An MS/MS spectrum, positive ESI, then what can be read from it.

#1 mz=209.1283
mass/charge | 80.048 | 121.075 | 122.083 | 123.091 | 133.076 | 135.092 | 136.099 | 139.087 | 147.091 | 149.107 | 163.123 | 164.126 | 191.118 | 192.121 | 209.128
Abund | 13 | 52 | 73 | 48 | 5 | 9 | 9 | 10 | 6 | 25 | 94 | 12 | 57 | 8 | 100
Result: Precursor ion composition C11H17N2O2+; no structure assigned. RT = 271 s

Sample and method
Sample origin: Burkholderia cenocepacia
Mass spectrometer: impact II
Medium: synthetic CF sputum medium (SCFM2)
Method: positive mode, impact II
Strain: J2315
Study: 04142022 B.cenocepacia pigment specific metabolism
